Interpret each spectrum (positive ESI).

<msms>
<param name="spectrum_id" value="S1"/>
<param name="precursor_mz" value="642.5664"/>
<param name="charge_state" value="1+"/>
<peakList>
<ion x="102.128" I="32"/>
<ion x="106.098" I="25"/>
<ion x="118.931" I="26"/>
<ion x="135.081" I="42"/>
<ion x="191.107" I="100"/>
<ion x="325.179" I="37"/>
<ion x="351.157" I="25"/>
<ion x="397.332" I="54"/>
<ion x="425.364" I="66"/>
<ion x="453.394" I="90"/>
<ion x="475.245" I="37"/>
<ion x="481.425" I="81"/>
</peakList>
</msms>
Ion formula C38H76NO6+; adduct and structure open. Observed at 955 s. CE 23.
Peaks: 481.425 = C30H57O4+ | 453.394 = C28H53O4+ | 425.364 = C26H49O4+ | 397.332 = C24H45O4+ | 191.107 = C12H15O2+ | 135.081 = C9H11O+

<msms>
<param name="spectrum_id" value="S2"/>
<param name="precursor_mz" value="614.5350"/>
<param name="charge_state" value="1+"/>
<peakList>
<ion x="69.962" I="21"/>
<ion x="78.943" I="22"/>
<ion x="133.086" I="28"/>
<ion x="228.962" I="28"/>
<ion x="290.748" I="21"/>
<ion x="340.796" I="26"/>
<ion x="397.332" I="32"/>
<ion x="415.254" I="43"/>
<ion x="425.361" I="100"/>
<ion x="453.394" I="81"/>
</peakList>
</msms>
Best ion formula, uncertain: C36H72NO6+. Observed at 956 s. CE 23.
Peaks: 453.394 = C28H53O4+ | 425.361 = C26H49O4+ | 397.332 = C24H45O4+

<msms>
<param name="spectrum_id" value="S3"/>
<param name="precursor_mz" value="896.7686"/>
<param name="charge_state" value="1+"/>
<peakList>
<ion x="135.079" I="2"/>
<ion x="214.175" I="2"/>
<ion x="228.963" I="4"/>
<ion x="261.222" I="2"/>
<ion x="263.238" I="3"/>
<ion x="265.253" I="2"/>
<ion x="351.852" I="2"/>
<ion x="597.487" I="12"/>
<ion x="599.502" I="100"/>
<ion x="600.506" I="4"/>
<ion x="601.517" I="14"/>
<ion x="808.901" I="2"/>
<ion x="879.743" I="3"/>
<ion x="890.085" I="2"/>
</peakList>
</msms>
Lipid: TG 54:6 (C57H98O6, [M+NH4]+). Only the total of carbons and double bonds is known. Observed at 956 s. CE 23.
Peaks: 599.502 = C39H67O4+ | 597.487 = C39H65O4+

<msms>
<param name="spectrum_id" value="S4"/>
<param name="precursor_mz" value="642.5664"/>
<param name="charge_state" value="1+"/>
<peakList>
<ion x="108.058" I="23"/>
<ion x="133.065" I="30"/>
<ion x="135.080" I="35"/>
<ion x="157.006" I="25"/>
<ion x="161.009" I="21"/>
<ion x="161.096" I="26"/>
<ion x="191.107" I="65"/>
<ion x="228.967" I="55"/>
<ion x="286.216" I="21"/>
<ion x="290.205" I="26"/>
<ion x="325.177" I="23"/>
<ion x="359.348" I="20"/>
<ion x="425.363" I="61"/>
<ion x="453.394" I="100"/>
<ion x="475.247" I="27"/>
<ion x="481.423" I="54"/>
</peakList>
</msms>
Ion formula C38H76NO6+; adduct and structure open. Observed at 945 s. CE 23.
Peaks: 453.394 = C28H53O4+ | 425.363 = C26H49O4+ | 286.216 = C19H28NO+ | 191.107 = C12H15O2+ | 161.096 = C11H13O+ | 161.009 = C5H5O6+ | 135.080 = C9H11O+ | 133.065 = C9H9O+

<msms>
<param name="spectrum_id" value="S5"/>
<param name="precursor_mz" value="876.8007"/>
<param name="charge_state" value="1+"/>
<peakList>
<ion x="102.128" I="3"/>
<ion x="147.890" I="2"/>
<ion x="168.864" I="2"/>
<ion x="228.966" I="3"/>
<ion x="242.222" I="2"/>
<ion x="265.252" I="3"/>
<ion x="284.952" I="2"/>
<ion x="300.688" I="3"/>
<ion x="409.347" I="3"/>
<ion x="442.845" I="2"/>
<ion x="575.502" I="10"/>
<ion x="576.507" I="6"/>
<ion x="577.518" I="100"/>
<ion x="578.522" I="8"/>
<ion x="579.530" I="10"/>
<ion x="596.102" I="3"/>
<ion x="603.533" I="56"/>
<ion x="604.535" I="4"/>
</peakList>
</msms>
[M+NH4]+ of TG 52:2, C55H102O6 (rule-based lipid annotation). Only the total of carbons and double bonds is known. Observed at 947 s. CE 23.
Peaks: 603.533 = C39H71O4+ | 577.518 = C37H69O4+ | 575.502 = C37H67O4+

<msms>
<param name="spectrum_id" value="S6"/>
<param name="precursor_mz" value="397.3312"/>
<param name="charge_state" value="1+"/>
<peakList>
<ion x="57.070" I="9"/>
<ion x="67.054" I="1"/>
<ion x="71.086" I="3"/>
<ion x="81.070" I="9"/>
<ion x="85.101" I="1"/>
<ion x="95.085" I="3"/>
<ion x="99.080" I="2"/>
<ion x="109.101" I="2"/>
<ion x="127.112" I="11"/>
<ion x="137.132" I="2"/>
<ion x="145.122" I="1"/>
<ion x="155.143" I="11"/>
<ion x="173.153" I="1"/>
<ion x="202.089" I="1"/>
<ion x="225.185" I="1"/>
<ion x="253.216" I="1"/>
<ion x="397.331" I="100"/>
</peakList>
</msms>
Ion formula C24H45O4+; adduct and structure open. May be an in-source fragment. Observed at 946 s. CE 23.
Peaks: 397.331 = precursor | 253.216 = C16H29O2+ | 225.185 = C14H25O2+ | 173.153 = C10H21O2+ | 155.143 = C10H19O+ | 145.122 = C8H17O2+ | 137.132 = C10H17+ | 127.112 = C8H15O+ | 109.101 = C8H13+ | 99.080 = C6H11O+ | 95.085 = C7H11+ | 85.101 = C6H13+ | 81.070 = C6H9+ | 71.086 = C5H11+ | 67.054 = C5H7+ | 57.070 = C4H9+

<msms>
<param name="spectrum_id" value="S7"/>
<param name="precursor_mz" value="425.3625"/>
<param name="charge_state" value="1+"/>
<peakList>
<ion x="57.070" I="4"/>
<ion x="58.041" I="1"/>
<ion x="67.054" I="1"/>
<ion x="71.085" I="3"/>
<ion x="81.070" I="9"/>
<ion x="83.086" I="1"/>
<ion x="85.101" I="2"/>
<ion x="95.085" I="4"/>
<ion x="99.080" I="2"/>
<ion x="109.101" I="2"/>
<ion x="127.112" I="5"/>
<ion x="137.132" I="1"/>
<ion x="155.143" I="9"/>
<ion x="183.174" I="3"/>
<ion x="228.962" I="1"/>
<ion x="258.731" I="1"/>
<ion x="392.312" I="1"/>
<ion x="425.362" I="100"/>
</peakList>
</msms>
Ion formula C26H49O4+; adduct and structure open. May be an in-source fragment. Observed at 946 s. CE 23.
Peaks: 425.362 = precursor | 183.174 = C12H23O+ | 155.143 = C10H19O+ | 137.132 = C10H17+ | 127.112 = C8H15O+ | 109.101 = C8H13+ | 99.080 = C6H11O+ | 95.085 = C7H11+ | 85.101 = C6H13+ | 83.086 = C6H11+ | 81.070 = C6H9+ | 71.085 = C5H11+ | 67.054 = C5H7+ | 57.070 = C4H9+

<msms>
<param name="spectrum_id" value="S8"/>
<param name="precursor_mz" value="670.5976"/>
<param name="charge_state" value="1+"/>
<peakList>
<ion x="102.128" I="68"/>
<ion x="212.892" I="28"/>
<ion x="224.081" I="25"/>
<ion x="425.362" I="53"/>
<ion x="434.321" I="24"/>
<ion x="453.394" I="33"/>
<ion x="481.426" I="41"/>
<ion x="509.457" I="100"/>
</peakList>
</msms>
Ion formula C40H80NO6+; adduct and structure open. Observed at 953 s. CE 23.
Peaks: 509.457 = C32H61O4+ | 481.426 = C30H57O4+ | 453.394 = C28H53O4+ | 425.362 = C26H49O4+

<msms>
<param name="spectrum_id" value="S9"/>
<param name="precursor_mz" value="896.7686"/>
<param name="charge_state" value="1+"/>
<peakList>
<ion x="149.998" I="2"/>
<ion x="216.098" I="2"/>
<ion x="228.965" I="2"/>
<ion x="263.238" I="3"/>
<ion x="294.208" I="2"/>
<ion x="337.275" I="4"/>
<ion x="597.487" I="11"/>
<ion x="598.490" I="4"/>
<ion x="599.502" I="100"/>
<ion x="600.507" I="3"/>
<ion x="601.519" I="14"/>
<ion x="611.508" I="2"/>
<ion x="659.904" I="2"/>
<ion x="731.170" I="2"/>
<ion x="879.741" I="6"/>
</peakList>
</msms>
triacylglycerol; TG 54:6; C57H98O6; [M+NH4]+. Observed at 934 s. CE 23.
Peaks: 879.741 = C57H99O6+ | 601.519 = C39H69O4+ | 599.502 = C39H67O4+ | 597.487 = C39H65O4+

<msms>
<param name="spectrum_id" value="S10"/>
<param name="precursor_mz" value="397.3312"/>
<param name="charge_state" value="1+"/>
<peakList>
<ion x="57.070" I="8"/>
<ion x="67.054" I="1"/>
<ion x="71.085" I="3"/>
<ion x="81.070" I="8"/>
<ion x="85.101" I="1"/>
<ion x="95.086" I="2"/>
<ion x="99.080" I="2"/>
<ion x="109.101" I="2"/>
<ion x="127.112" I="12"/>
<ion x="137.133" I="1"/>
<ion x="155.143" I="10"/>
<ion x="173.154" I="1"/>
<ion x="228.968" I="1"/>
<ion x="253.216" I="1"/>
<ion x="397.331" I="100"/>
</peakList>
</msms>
Ion formula C24H45O4+; adduct and structure open. May be an in-source fragment. Observed at 936 s. CE 23.
Peaks: 397.331 = precursor | 253.216 = C16H29O2+ | 173.154 = C10H21O2+ | 155.143 = C10H19O+ | 137.133 = C10H17+ | 127.112 = C8H15O+ | 109.101 = C8H13+ | 99.080 = C6H11O+ | 95.086 = C7H11+ | 85.101 = C6H13+ | 81.070 = C6H9+ | 71.085 = C5H11+ | 67.054 = C5H7+ | 57.070 = C4H9+

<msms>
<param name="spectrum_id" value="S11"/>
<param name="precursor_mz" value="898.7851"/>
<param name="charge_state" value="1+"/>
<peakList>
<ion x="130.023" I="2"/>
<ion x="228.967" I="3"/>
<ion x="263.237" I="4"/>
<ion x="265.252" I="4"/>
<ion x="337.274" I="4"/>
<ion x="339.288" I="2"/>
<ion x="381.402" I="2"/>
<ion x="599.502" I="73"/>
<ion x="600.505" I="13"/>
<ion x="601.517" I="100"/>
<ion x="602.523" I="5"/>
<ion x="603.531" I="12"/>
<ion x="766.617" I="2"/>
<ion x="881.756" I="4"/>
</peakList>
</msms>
Level 3: TG 54:5 | C57H100O6 | [M+NH4]+. Sum composition; the individual chains are not resolved. Observed at 955 s. CE 23.
Peaks: 601.517 = C39H69O4+ | 599.502 = C39H67O4+ | 263.237 = C18H31O+

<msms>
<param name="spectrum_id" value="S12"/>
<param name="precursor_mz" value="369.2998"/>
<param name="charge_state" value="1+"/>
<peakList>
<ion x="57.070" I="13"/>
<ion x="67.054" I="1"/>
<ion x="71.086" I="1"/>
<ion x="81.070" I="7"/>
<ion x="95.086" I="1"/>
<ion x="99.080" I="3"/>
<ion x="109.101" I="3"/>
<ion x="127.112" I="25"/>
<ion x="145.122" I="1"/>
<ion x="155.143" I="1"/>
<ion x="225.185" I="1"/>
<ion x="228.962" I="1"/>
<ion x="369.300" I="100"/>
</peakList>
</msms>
Ion formula C22H41O4+; adduct and structure open. May be an in-source fragment. Observed at 932 s. CE 23.
Peaks: 369.300 = precursor | 225.185 = C14H25O2+ | 127.112 = C8H15O+ | 109.101 = C8H13+ | 99.080 = C6H11O+ | 81.070 = C6H9+ | 71.086 = C5H11+ | 57.070 = C4H9+

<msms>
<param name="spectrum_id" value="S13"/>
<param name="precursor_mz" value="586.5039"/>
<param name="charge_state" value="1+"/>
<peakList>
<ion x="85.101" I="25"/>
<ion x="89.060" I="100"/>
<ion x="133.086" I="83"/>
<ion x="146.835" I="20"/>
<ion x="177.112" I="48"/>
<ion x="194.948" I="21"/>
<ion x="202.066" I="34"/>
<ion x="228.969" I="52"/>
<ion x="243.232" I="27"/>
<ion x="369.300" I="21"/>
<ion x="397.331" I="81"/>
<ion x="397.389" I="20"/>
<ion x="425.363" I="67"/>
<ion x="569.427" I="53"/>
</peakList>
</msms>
Best ion formula, uncertain: C34H68NO6+. Observed at 949 s. CE 23.
Peaks: 425.363 = C26H49O4+ | 397.331 = C24H45O4+ | 369.300 = C22H41O4+ | 243.232 = C15H31O2+ | 85.101 = C6H13+

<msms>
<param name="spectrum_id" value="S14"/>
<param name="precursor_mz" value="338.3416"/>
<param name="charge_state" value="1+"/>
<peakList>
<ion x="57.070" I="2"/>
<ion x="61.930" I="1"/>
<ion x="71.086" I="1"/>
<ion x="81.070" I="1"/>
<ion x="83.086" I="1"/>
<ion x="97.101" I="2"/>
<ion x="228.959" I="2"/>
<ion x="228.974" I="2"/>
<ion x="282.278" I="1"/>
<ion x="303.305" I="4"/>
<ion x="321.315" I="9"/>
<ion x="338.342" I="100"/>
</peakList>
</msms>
Ion formula C22H44NO+; adduct and structure open. Observed at 928 s. CE 23.
Peaks: 338.342 = precursor | 321.315 = C22H41O+ | 303.305 = C22H39+ | 97.101 = C7H13+ | 83.086 = C6H11+ | 81.070 = C6H9+ | 71.086 = C5H11+ | 57.070 = C4H9+

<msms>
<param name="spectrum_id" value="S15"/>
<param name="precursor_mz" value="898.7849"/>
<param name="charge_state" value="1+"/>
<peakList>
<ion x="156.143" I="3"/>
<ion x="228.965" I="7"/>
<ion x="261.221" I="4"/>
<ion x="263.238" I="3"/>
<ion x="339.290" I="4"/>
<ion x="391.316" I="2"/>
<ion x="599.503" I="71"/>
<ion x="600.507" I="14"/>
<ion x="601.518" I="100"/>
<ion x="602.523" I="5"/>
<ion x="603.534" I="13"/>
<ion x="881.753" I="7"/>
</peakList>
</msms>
Level 3: TG 54:5 | C57H100O6 | [M+NH4]+. Observed at 931 s. CE 23.
Peaks: 603.534 = C39H71O4+ | 601.518 = C39H69O4+ | 599.503 = C39H67O4+ | 339.290 = C21H39O3+ | 261.221 = C18H29O+

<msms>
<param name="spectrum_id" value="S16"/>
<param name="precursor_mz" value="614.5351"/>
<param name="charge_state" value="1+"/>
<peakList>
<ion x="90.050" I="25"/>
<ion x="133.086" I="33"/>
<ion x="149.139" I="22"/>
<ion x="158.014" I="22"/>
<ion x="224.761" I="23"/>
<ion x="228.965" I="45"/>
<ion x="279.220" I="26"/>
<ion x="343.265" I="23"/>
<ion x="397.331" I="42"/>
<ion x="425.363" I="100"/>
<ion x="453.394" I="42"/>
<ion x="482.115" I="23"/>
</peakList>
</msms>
Ion formula C36H72NO6+; adduct and structure open. Class: Glycerolipids. Observed at 924 s. CE 23.
Peaks: 453.394 = C28H53O4+ | 425.363 = C26H49O4+ | 397.331 = C24H45O4+ | 279.220 = C17H29NO2+•

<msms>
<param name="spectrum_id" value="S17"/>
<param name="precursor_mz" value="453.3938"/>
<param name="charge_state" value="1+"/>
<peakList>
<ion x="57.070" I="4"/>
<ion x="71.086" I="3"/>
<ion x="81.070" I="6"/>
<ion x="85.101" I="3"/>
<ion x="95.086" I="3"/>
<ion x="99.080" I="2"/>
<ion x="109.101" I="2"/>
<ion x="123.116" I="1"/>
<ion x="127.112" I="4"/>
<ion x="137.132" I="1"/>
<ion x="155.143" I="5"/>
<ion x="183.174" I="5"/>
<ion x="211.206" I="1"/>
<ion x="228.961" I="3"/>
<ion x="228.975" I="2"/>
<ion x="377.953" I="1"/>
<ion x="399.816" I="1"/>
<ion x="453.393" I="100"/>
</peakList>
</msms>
Ion formula C28H53O4+; adduct and structure open. May be an in-source fragment. Observed at 955 s. CE 23.
Peaks: 453.393 = precursor | 211.206 = C14H27O+ | 183.174 = C12H23O+ | 155.143 = C10H19O+ | 137.132 = C10H17+ | 127.112 = C8H15O+ | 123.116 = C9H15+ | 109.101 = C8H13+ | 99.080 = C6H11O+ | 95.086 = C7H11+ | 85.101 = C6H13+ | 81.070 = C6H9+ | 71.086 = C5H11+ | 57.070 = C4H9+

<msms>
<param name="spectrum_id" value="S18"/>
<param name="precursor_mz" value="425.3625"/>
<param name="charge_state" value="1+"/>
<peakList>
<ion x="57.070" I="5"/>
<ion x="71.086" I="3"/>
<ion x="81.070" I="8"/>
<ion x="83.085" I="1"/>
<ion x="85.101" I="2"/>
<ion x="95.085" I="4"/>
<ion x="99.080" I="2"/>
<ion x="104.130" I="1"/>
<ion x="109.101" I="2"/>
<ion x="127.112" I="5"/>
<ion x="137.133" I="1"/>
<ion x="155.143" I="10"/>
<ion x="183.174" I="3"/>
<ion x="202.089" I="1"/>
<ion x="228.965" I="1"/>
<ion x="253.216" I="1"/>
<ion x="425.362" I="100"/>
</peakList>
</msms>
Ion formula C26H49O4+; adduct and structure open. May be an in-source fragment. Observed at 936 s. CE 23.
Peaks: 425.362 = precursor | 253.216 = C16H29O2+ | 183.174 = C12H23O+ | 155.143 = C10H19O+ | 137.133 = C10H17+ | 127.112 = C8H15O+ | 109.101 = C8H13+ | 99.080 = C6H11O+ | 95.085 = C7H11+ | 85.101 = C6H13+ | 83.085 = C6H11+ | 81.070 = C6H9+ | 71.086 = C5H11+ | 57.070 = C4H9+

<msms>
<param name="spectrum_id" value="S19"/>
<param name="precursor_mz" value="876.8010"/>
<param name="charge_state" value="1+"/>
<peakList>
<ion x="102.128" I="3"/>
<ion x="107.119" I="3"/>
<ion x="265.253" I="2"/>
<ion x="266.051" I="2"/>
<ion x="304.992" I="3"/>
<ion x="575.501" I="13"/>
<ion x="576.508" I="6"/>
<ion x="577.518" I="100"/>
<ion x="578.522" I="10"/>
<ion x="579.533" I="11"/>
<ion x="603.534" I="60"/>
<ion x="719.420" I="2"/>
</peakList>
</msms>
Level 3: TG 52:2 | C55H102O6 | [M+NH4]+. Only the total of carbons and double bonds is known. Observed at 935 s. CE 23.
Peaks: 603.534 = C39H71O4+ | 579.533 = C37H71O4+ | 577.518 = C37H69O4+

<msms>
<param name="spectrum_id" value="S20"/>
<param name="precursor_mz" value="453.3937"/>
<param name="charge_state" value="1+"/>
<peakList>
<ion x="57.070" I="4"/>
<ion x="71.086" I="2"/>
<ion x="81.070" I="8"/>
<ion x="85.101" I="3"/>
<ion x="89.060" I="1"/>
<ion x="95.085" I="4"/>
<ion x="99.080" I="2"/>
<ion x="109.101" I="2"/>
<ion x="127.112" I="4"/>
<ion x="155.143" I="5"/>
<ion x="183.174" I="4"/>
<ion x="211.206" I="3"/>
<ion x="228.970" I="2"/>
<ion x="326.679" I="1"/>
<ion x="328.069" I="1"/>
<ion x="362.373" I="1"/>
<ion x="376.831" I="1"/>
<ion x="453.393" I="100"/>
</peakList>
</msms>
Ion formula C28H53O4+; adduct and structure open. May be an in-source fragment. Observed at 933 s. CE 23.
Peaks: 453.393 = precursor | 211.206 = C14H27O+ | 183.174 = C12H23O+ | 155.143 = C10H19O+ | 127.112 = C8H15O+ | 109.101 = C8H13+ | 99.080 = C6H11O+ | 95.085 = C7H11+ | 85.101 = C6H13+ | 81.070 = C6H9+ | 71.086 = C5H11+ | 57.070 = C4H9+

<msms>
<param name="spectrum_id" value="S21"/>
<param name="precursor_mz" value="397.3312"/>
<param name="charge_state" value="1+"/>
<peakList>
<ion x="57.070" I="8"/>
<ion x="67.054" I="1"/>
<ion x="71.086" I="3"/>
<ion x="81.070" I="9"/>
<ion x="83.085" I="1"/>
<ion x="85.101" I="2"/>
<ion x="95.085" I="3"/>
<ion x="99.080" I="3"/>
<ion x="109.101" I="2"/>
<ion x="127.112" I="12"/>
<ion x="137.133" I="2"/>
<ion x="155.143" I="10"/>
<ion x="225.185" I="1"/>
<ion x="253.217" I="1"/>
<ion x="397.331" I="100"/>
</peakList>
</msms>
Ion formula C24H45O4+; adduct and structure open. May be an in-source fragment. Observed at 925 s. CE 23.
Peaks: 397.331 = precursor | 225.185 = C14H25O2+ | 155.143 = C10H19O+ | 137.133 = C10H17+ | 127.112 = C8H15O+ | 109.101 = C8H13+ | 99.080 = C6H11O+ | 95.085 = C7H11+ | 85.101 = C6H13+ | 83.085 = C6H11+ | 81.070 = C6H9+ | 71.086 = C5H11+ | 67.054 = C5H7+ | 57.070 = C4H9+

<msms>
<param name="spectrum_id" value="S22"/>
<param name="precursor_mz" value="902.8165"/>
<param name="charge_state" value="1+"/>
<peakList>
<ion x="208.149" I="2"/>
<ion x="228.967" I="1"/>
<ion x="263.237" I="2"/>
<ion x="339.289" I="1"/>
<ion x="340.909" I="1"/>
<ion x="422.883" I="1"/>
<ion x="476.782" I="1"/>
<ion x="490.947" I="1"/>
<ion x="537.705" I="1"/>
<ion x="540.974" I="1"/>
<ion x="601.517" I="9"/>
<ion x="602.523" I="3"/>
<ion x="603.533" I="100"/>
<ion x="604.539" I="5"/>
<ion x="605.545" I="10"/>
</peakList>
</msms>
triacylglycerol; TG 54:3; C57H104O6; [M+NH4]+. Only the total of carbons and double bonds is known. Observed at 946 s. CE 23.
Peaks: 603.533 = C39H71O4+

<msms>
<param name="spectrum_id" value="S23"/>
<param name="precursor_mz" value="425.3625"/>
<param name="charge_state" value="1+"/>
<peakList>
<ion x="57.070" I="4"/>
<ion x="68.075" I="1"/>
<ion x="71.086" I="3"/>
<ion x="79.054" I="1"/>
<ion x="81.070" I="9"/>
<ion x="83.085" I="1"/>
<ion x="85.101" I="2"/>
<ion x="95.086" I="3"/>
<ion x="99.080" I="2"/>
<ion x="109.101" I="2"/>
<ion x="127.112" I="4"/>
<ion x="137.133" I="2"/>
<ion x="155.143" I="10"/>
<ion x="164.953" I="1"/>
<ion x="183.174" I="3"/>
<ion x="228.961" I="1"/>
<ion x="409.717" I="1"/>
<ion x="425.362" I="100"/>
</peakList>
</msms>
Ion formula C26H49O4+; adduct and structure open. May be an in-source fragment. Observed at 925 s. CE 23.
Peaks: 425.362 = precursor | 183.174 = C12H23O+ | 155.143 = C10H19O+ | 137.133 = C10H17+ | 127.112 = C8H15O+ | 109.101 = C8H13+ | 99.080 = C6H11O+ | 95.086 = C7H11+ | 85.101 = C6H13+ | 83.085 = C6H11+ | 81.070 = C6H9+ | 79.054 = C6H7+ | 71.086 = C5H11+ | 57.070 = C4H9+

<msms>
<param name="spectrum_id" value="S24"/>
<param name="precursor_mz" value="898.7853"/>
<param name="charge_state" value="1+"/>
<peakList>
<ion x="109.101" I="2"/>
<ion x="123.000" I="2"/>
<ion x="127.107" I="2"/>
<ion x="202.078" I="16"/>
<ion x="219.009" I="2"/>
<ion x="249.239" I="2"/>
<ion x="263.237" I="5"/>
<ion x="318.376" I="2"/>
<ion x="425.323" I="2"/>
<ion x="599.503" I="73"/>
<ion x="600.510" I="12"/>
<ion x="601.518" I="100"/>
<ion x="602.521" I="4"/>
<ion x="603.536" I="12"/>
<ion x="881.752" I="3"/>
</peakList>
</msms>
triacylglycerol; TG 54:5; C57H100O6; [M+NH4]+. Only the total of carbons and double bonds is known. Observed at 943 s. CE 23.
Peaks: 603.536 = C39H71O4+ | 601.518 = C39H69O4+ | 600.510 = C39H68O4+• | 599.503 = C39H67O4+ | 263.237 = C18H31O+ | 202.078 = C16H10+•

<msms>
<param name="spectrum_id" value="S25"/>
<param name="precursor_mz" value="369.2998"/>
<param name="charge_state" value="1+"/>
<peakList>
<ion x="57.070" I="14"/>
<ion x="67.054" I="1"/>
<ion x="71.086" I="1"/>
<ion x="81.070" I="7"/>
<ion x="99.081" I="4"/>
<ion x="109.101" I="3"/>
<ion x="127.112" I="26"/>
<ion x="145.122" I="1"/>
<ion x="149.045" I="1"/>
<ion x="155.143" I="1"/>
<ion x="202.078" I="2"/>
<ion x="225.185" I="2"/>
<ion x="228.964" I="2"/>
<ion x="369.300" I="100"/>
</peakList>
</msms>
Ion formula C22H41O4+; adduct and structure open. May be an in-source fragment. Observed at 942 s. CE 23.
Peaks: 369.300 = precursor | 225.185 = C14H25O2+ | 155.143 = C10H19O+ | 127.112 = C8H15O+ | 109.101 = C8H13+ | 99.081 = C6H11O+ | 81.070 = C6H9+ | 71.086 = C5H11+ | 57.070 = C4H9+

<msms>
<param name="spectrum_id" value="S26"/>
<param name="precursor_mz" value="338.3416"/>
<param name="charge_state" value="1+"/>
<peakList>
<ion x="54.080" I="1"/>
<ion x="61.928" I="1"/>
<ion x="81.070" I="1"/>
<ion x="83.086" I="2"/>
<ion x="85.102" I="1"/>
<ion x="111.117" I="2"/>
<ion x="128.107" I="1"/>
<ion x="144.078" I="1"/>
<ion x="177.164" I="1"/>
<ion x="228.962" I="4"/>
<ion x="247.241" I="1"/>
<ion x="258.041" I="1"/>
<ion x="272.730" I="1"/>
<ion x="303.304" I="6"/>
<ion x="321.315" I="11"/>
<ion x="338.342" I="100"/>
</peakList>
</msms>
Ion formula C22H44NO+; adduct and structure open. Observed at 940 s. CE 23.
Peaks: 338.342 = precursor | 321.315 = C22H41O+ | 303.304 = C22H39+ | 177.164 = C13H21+ | 128.107 = C7H14NO+ | 111.117 = C8H15+ | 85.102 = C6H13+ | 83.086 = C6H11+ | 81.070 = C6H9+

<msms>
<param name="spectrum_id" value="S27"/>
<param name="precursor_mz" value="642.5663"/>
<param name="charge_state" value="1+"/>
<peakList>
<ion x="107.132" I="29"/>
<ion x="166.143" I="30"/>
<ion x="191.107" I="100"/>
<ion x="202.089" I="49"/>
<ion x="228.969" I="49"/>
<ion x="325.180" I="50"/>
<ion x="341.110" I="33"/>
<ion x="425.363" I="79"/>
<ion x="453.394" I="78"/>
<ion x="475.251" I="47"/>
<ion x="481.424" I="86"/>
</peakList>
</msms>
Best ion formula, uncertain: C38H76NO6+. Observed at 934 s. CE 23.
Peaks: 481.424 = C30H57O4+ | 453.394 = C28H53O4+ | 425.363 = C26H49O4+ | 191.107 = C12H15O2+

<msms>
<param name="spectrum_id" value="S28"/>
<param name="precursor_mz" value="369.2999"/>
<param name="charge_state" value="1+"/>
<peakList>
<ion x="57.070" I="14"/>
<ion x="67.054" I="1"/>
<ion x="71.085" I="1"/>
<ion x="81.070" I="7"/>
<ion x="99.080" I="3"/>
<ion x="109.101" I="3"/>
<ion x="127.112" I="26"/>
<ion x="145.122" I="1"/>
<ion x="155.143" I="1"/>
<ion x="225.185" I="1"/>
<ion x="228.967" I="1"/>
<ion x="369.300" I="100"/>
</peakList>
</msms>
Ion formula C22H41O4+; adduct and structure open. Class: Fatty Acyls. May be an in-source fragment. Observed at 953 s. CE 23.
Peaks: 369.300 = precursor | 225.185 = C14H25O2+ | 155.143 = C10H19O+ | 127.112 = C8H15O+ | 109.101 = C8H13+ | 99.080 = C6H11O+ | 81.070 = C6H9+ | 57.070 = C4H9+

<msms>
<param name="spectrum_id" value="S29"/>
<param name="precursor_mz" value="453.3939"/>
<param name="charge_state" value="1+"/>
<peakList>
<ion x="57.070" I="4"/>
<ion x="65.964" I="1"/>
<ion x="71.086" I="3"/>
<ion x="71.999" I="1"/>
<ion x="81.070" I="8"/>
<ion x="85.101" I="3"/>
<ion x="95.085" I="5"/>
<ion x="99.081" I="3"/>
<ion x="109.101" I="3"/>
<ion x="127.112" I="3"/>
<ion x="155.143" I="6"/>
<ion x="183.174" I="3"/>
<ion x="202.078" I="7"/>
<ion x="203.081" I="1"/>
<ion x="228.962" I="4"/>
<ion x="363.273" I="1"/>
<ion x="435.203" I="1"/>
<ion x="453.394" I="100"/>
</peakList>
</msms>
Ion formula C28H53O4+; adduct and structure open. May be an in-source fragment. Observed at 943 s. CE 23.
Peaks: 453.394 = precursor | 183.174 = C12H23O+ | 155.143 = C10H19O+ | 127.112 = C8H15O+ | 109.101 = C8H13+ | 99.081 = C6H11O+ | 95.085 = C7H11+ | 85.101 = C6H13+ | 81.070 = C6H9+ | 71.086 = C5H11+ | 57.070 = C4H9+

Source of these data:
Organism or sample type: Homo sapiens
Mass spectrometer: Thermo Orbitrap Exploris 240
Treatment: HCMV infection (TB40/E-GFP)
Strain: HFF-hTERT fibroblasts
Time: 48 hours post infection
Material: cultured fibroblast cells
Run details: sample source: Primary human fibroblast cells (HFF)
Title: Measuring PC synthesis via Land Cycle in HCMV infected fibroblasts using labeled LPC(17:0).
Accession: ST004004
